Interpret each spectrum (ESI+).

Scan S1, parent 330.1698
105.0700 (26, C8H9+), 109.0283 (18, C6H5O2+), 114.0552 (100, C5H8NO2+), 133.1016 (48, C10H13+), 143.0862 (18, C11H11+), 147.1171 (23, C11H15+), 152.0711 (15, C8H10NO2+), 157.1013 (16, C12H13+), 171.1173 (26, C13H15+), 175.1121 (22, C12H15O+), 180.0659 (16, C9H10NO3+), 189.1276 (24, C13H17O+), 199.1120 (87, C14H15O+), 217.1232 (38, C14H17O2+)
Likely formula C19H23NO4 ([M+H]+, ion C19H24NO4+). Eluted at 15.0 min.

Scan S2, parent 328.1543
81.0700 (17, C6H9+), 105.0701 (29, C8H9+), 109.0287 (20, C6H5O2+), 114.0552 (100, C5H8NO2+), 133.1015 (64, C10H13+), 143.0857 (19, C11H11+), 147.1173 (14, C11H15+), 152.0710 (21, C8H10NO2+), 157.1015 (15, C12H13+), 171.1174 (25, C13H15+), 180.0660 (18, C9H10NO3+), 199.1123 (90, C14H15O+), 204.0662 (15, C11H10NO3+), 217.1233 (16, C14H17O2+)
The ion is C19H22NO4+. Eluted at 15.7 min.

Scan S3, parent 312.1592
70.0652 (29, C4H8N+), 86.0964 (12, C5H12N+), 114.0551 (13, C5H8NO2+), 143.0856 (17, C11H11+), 150.0557 (31, C8H8NO2+), 152.0709 (16, C8H10NO2+), 158.0732 (15, C11H10O+•), 171.0809 (16, C12H11O+), 171.1170 (19, C13H15+), 180.0661 (18, C9H10NO3+), 184.0886 (17, C13H12O+•), 199.1123 (100, C14H15O+), 200.1154 (16), 233.0930 (20)
The ion is C19H22NO3+. Eluted at 14.8 min.

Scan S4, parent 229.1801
67.0543 (19, C5H7+), 69.0698 (73, C5H9+), 81.0700 (57, C6H9+), 83.0857 (48, C6H11+), 91.0546 (22, C7H7+), 93.0699 (35, C7H9+), 95.0857 (100, C7H11+), 105.0696 (25, C8H9+), 107.0857 (24, C8H11+), 109.1015 (78, C8H13+), 119.0858 (45, C9H11+), 133.1016 (38, C10H13+), 147.1173 (18, C11H15+), 175.1485 (31, C13H19+)
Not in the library, but it fragments like 12-Hydroxy lauric acid (O=C(O)CCCCCCCCCCCO) offset by +12.0000 = +C. So [M+H]+ of C13H24O3. The formula is firmer than the structure. Eluted at 15.6 min.

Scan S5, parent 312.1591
70.0651 (13, C4H8N+), 114.0551 (19, C5H8NO2+), 143.0856 (14, C11H11+), 150.0553 (13, C8H8NO2+), 152.0709 (13, C8H10NO2+), 157.1010 (11, C12H13+), 171.0805 (9, C12H11O+), 171.1174 (25, C13H15+), 180.0661 (15, C9H10NO3+), 184.0881 (17, C13H12O+•), 192.0659 (8, C10H10NO3+), 199.1121 (100, C14H15O+), 200.1159 (20), 294.1495 (9, C19H20NO2+)
The ion is C19H22NO3+. Eluted at 15.0 min.

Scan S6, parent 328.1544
105.0699 (34, C8H9+), 114.0551 (90, C5H8NO2+), 119.0860 (15, C9H11+), 128.0710 (30, C6H10NO2+), 133.1014 (38, C10H13+), 143.0855 (16, C11H11+), 145.0653 (19, C10H9O+), 152.0707 (20, C8H10NO2+), 157.1017 (20, C12H13+), 171.1171 (31, C13H15+), 180.0665 (21, C9H10NO3+), 189.1278 (52, C13H17O+), 199.1121 (100, C14H15O+), 217.1230 (44, C14H17O2+)
The ion is C19H22NO4+. Eluted at 15.5 min.

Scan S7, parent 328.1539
81.0699 (15, C6H9+), 105.0702 (30, C8H9+), 109.0286 (19, C6H5O2+), 114.0552 (100, C5H8NO2+), 119.0857 (13, C9H11+), 133.1016 (63, C10H13+), 143.0856 (20, C11H11+), 152.0710 (22, C8H10NO2+), 157.1015 (14, C12H13+), 171.1174 (27, C13H15+), 180.0661 (17, C9H10NO3+), 199.1123 (87, C14H15O+), 204.0663 (14, C11H10NO3+), 217.1229 (16, C14H17O2+)
The ion is C19H22NO4+. Eluted at 15.7 min.

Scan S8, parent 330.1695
105.0702 (26, C8H9+), 114.0553 (100, C5H8NO2+), 133.1015 (37, C10H13+), 143.0858 (14, C11H11+), 147.1174 (31, C11H15+), 157.1014 (18, C12H13+), 171.1176 (30, C13H15+), 175.0760 (16, C11H11O2+), 175.1123 (32, C12H15O+), 180.0661 (16, C9H10NO3+), 189.1278 (29, C13H17O+), 199.1122 (71, C14H15O+), 200.1151 (14), 217.1228 (61, C14H17O2+)
Likely formula C19H23NO4 ([M+H]+, ion C19H24NO4+). Eluted at 15.0 min.

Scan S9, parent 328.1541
105.0701 (27, C8H9+), 114.0552 (89, C5H8NO2+), 119.0857 (20, C9H11+), 128.0711 (28, C6H10NO2+), 129.0699 (21, C10H9+), 133.1012 (53, C10H13+), 143.0857 (27, C11H11+), 152.0707 (34, C8H10NO2+), 171.1168 (37, C13H15+), 180.0659 (27, C9H10NO3+), 189.1284 (43, C13H17O+), 199.1125 (100, C14H15O+), 213.0915 (24, C14H13O2+), 217.1231 (42, C14H17O2+)
The ion is C19H22NO4+. Eluted at 15.5 min.

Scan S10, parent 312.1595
105.0697 (11, C8H9+), 114.0552 (12, C5H8NO2+), 143.0857 (20, C11H11+), 152.0708 (20, C8H10NO2+), 157.1012 (12, C12H13+), 158.0725 (12, C11H10O+•), 171.0807 (13, C12H11O+), 171.1176 (17, C13H15+), 180.0661 (20, C9H10NO3+), 184.0889 (20, C13H12O+•), 192.0655 (10, C10H10NO3+), 199.1121 (100, C14H15O+), 200.1156 (24), 271.1524 (38)
The ion is C19H22NO3+. Eluted at 15.6 min.

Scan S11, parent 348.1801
114.0552 (100, C5H8NO2+), 143.0859 (15, C11H11+), 147.1172 (30, C11H15+), 152.0709 (13, C8H10NO2+), 157.1015 (24, C12H13+), 168.0660 (41, C8H10NO3+), 171.1173 (48, C13H15+), 175.0758 (12, C11H11O2+), 175.1122 (22, C12H15O+), 180.0660 (17, C9H10NO3+), 189.1280 (17, C13H17O+), 196.0610 (46, C9H10NO4+), 199.1122 (72, C14H15O+), 217.1229 (50, C14H17O2+)
Likely formula C19H25NO5 ([M+H]+, ion C19H26NO5+). Eluted at 15.0 min.

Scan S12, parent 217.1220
81.0699 (33, C6H9+), 84.0100 (45), 91.0546 (57, C7H7+), 93.0705 (37, C7H9+), 105.0705 (100, C8H9+), 119.0876 (53), 129.0689 (42), 131.0850 (61, C10H11+), 133.1007 (56, C10H13+), 145.1005 (33, C11H13+), 147.0796 (34), 159.1157 (56), 171.1172 (41, C13H15+), 175.0755 (34, C11H11O2+)
The ion is C14H17O2+. Eluted at 15.0 min.

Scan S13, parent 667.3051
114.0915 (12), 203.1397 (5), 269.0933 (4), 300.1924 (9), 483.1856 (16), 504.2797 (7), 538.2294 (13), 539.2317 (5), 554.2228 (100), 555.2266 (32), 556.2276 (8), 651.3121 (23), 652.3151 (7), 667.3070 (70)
Not annotated. Eluted at 14.8 min.

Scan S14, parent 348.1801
114.0551 (100, C5H8NO2+), 143.0860 (15, C11H11+), 147.1172 (29, C11H15+), 152.0710 (16, C8H10NO2+), 157.1014 (21, C12H13+), 168.0659 (37, C8H10NO3+), 171.1173 (44, C13H15+), 175.1120 (21, C12H15O+), 180.0659 (19, C9H10NO3+), 189.1277 (16, C13H17O+), 196.0609 (45, C9H10NO4+), 199.1122 (69, C14H15O+), 200.1158 (12), 217.1228 (46, C14H17O2+)
Likely formula C19H25NO5 ([M+H]+, ion C19H26NO5+). Eluted at 15.0 min.

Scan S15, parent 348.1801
114.0551 (100, C5H8NO2+), 143.0857 (17, C11H11+), 147.1172 (33, C11H15+), 152.0709 (12, C8H10NO2+), 157.1015 (22, C12H13+), 168.0658 (43, C8H10NO3+), 171.1172 (48, C13H15+), 175.0755 (13, C11H11O2+), 175.1121 (24, C12H15O+), 180.0660 (14, C9H10NO3+), 189.1277 (17, C13H17O+), 196.0611 (50, C9H10NO4+), 199.1122 (70, C14H15O+), 217.1231 (49, C14H17O2+)
Likely formula C19H25NO5 ([M+H]+, ion C19H26NO5+). Eluted at 15.1 min.

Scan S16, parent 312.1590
143.0859 (19, C11H11+), 152.0711 (19, C8H10NO2+), 157.1017 (11, C12H13+), 158.0728 (15, C11H10O+•), 164.0714 (8, C9H10NO2+), 171.0807 (16, C12H11O+), 171.1171 (23, C13H15+), 180.0660 (20, C9H10NO3+), 181.1012 (8, C14H13+), 184.0885 (17, C13H12O+•), 192.0665 (10, C10H10NO3+), 199.1123 (100, C14H15O+), 200.1156 (19), 271.1520 (9)
The ion is C19H22NO3+. Eluted at 15.7 min.

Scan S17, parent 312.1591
70.0651 (19, C4H8N+), 86.0967 (11, C5H12N+), 114.0557 (12, C5H8NO2+), 143.0856 (14, C11H11+), 150.0551 (19, C8H8NO2+), 152.0710 (17, C8H10NO2+), 158.0726 (15, C11H10O+•), 171.0807 (16, C12H11O+), 171.1168 (19, C13H15+), 180.0661 (17, C9H10NO3+), 184.0886 (18, C13H12O+•), 199.1122 (100, C14H15O+), 200.1152 (16), 233.0922 (11)
The ion is C19H22NO3+. Eluted at 14.9 min.

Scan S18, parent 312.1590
70.0653 (25, C4H8N+), 143.0858 (19, C11H11+), 150.0556 (25, C8H8NO2+), 152.0712 (22, C8H10NO2+), 157.1015 (11, C12H13+), 158.0733 (17, C11H10O+•), 164.0710 (12, C9H10NO2+), 171.0812 (13, C12H11O+), 171.1169 (20, C13H15+), 180.0656 (16, C9H10NO3+), 184.0889 (18, C13H12O+•), 199.1122 (100, C14H15O+), 200.1160 (17), 233.0926 (13)
The ion is C19H22NO3+. Eluted at 14.9 min.

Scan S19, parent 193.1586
59.0490 (88, C3H7O+), 67.0540 (42, C5H7+), 69.0700 (41, C5H9+), 79.0544 (62, C6H7+), 81.0703 (79, C6H9+), 91.0541 (55, C7H7+), 93.0699 (76, C7H9+), 95.0853 (100, C7H11+), 105.0699 (91, C8H9+), 107.0857 (92, C8H11+), 109.1013 (58, C8H13+), 119.0857 (63, C9H11+), 133.1012 (70, C10H13+), 175.1477 (58, C13H19+)
The ion is C13H21O+. Eluted at 14.7 min.

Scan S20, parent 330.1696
105.0701 (23, C8H9+), 114.0551 (100, C5H8NO2+), 133.1016 (31, C10H13+), 143.0860 (18, C11H11+), 147.0809 (15, C10H11O+), 147.1172 (38, C11H15+), 157.1016 (16, C12H13+), 171.1171 (33, C13H15+), 175.0753 (16, C11H11O2+), 175.1122 (37, C12H15O+), 180.0657 (14, C9H10NO3+), 189.1278 (32, C13H17O+), 199.1124 (74, C14H15O+), 217.1229 (73, C14H17O2+)
Likely formula C19H23NO4 ([M+H]+, ion C19H24NO4+). Eluted at 15.1 min.

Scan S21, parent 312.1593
107.0492 (10, C7H7O+), 114.0554 (9, C5H8NO2+), 143.0860 (15, C11H11+), 152.0714 (18, C8H10NO2+), 157.1019 (9, C12H13+), 158.0723 (13, C11H10O+•), 171.0808 (17, C12H11O+), 171.1174 (19, C13H15+), 180.0661 (19, C9H10NO3+), 184.0888 (20, C13H12O+•), 192.0664 (10, C10H10NO3+), 199.1124 (100, C14H15O+), 200.1156 (15), 271.1525 (11)
The ion is C19H22NO3+. Eluted at 15.7 min.

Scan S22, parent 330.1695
105.0702 (27, C8H9+), 109.0286 (14, C6H5O2+), 114.0551 (100, C5H8NO2+), 119.0857 (14, C9H11+), 133.1014 (42, C10H13+), 143.0860 (16, C11H11+), 147.1171 (28, C11H15+), 157.1017 (16, C12H13+), 171.1172 (29, C13H15+), 175.1124 (24, C12H15O+), 180.0662 (17, C9H10NO3+), 189.1279 (30, C13H17O+), 199.1122 (81, C14H15O+), 217.1231 (53, C14H17O2+)
Likely formula C19H23NO4 ([M+H]+, ion C19H24NO4+). Eluted at 15.0 min.

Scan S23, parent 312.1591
105.0701 (10, C8H9+), 107.0494 (11, C7H7O+), 114.0551 (9, C5H8NO2+), 143.0861 (17, C11H11+), 152.0709 (20, C8H10NO2+), 157.1014 (11, C12H13+), 158.0732 (18, C11H10O+•), 171.0811 (19, C12H11O+), 171.1177 (19, C13H15+), 180.0659 (21, C9H10NO3+), 184.0885 (20, C13H12O+•), 192.0664 (11, C10H10NO3+), 199.1122 (100, C14H15O+), 200.1161 (17)
The ion is C19H22NO3+. Eluted at 15.7 min.

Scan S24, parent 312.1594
70.0652 (22, C4H8N+), 86.0969 (14, C5H12N+), 143.0859 (18, C11H11+), 150.0554 (23, C8H8NO2+), 152.0712 (19, C8H10NO2+), 158.0731 (15, C11H10O+•), 171.0813 (18, C12H11O+), 171.1171 (20, C13H15+), 180.0660 (19, C9H10NO3+), 181.1011 (12, C14H13+), 184.0890 (22, C13H12O+•), 199.1122 (100, C14H15O+), 200.1150 (20), 233.0927 (16)
The ion is C19H22NO3+. Eluted at 14.8 min.

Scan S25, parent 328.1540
81.0700 (16, C6H9+), 105.0701 (30, C8H9+), 109.0286 (19, C6H5O2+), 114.0552 (100, C5H8NO2+), 133.1016 (65, C10H13+), 143.0858 (19, C11H11+), 152.0712 (20, C8H10NO2+), 157.1014 (14, C12H13+), 171.1175 (26, C13H15+), 180.0664 (20, C9H10NO3+), 184.0889 (14, C13H12O+•), 199.1124 (90, C14H15O+), 204.0660 (15, C11H10NO3+), 217.1230 (17, C14H17O2+)
The ion is C19H22NO4+. Eluted at 15.7 min.

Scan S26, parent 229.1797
67.0543 (19, C5H7+), 69.0699 (72, C5H9+), 81.0700 (50, C6H9+), 83.0858 (51, C6H11+), 93.0699 (35, C7H9+), 95.0857 (100, C7H11+), 97.1015 (18, C7H13+), 105.0705 (26, C8H9+), 107.0858 (27, C8H11+), 109.1015 (68, C8H13+), 119.0856 (39, C9H11+), 133.1017 (34, C10H13+), 149.1331 (19), 175.1486 (38, C13H19+)
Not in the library, but it fragments like 12-Hydroxy lauric acid (O=C(O)CCCCCCCCCCCO) offset by +12.0000 = +C. So [M+H]+ of C13H24O3. Treat the relationship as a lead only. Eluted at 15.6 min.

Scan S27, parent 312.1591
107.0490 (12, C7H7O+), 143.0860 (17, C11H11+), 152.0711 (19, C8H10NO2+), 158.0732 (10), 164.0717 (9, C9H10NO2+), 171.0805 (17, C12H11O+), 171.1175 (22, C13H15+), 180.0659 (20, C9H10NO3+), 181.1019 (10, C14H13+), 184.0892 (21, C13H12O+•), 192.0662 (14, C10H10NO3+), 199.1124 (100, C14H15O+), 200.1155 (17), 271.1523 (19)
The ion is C19H22NO3+. Eluted at 15.7 min.

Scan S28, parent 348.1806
105.0702 (12, C8H9+), 114.0551 (100, C5H8NO2+), 143.0857 (16, C11H11+), 147.1171 (33, C11H15+), 150.0555 (12, C8H8NO2+), 157.1015 (23, C12H13+), 168.0659 (40, C8H10NO3+), 171.1171 (44, C13H15+), 175.1120 (22, C12H15O+), 180.0659 (17, C9H10NO3+), 189.1277 (15, C13H17O+), 196.0609 (49, C9H10NO4+), 199.1122 (73, C14H15O+), 217.1229 (48, C14H17O2+)
Likely formula C19H25NO5 ([M+H]+, ion C19H26NO5+). Eluted at 15.1 min.

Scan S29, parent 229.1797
67.0542 (17, C5H7+), 69.0698 (41, C5H9+), 81.0699 (55, C6H9+), 83.0855 (51, C6H11+), 93.0700 (27, C7H9+), 95.0858 (100, C7H11+), 97.1012 (20, C7H13+), 105.0697 (24, C8H9+), 107.0857 (24, C8H11+), 109.1014 (51, C8H13+), 119.0858 (35, C9H11+), 133.1012 (34, C10H13+), 149.1325 (19), 175.1488 (30, C13H19+)
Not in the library, but it fragments like 12-Hydroxy lauric acid (O=C(O)CCCCCCCCCCCO) offset by +12.0000 = +C. Likely C13H24O3, observed as [M+H]+. Treat the relationship as a lead only. Eluted at 14.7 min.

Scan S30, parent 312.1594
70.0653 (21, C4H8N+), 143.0854 (20, C11H11+), 150.0553 (21, C8H8NO2+), 152.0711 (19, C8H10NO2+), 157.1011 (11, C12H13+), 158.0732 (18, C11H10O+•), 171.0809 (18, C12H11O+), 171.1175 (26, C13H15+), 180.0660 (21, C9H10NO3+), 184.0887 (25, C13H12O+•), 192.0661 (12, C10H10NO3+), 199.1121 (100, C14H15O+), 200.1160 (17), 233.0930 (15)
The ion is C19H22NO3+. Eluted at 14.9 min.

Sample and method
Sample origin: Streptomyces
Instrument: maXis
Study design: Paired omics dataset of Pseudomonas, Streptomyces and Nocardia strains grown in different media, with medium controls and blanks. Metabolites were profiled by LC-MS for molecular networking.
Preparation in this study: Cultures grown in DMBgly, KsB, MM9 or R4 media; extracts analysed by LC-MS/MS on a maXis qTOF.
Sample metadata: medium: R4; strain: DH12
Title: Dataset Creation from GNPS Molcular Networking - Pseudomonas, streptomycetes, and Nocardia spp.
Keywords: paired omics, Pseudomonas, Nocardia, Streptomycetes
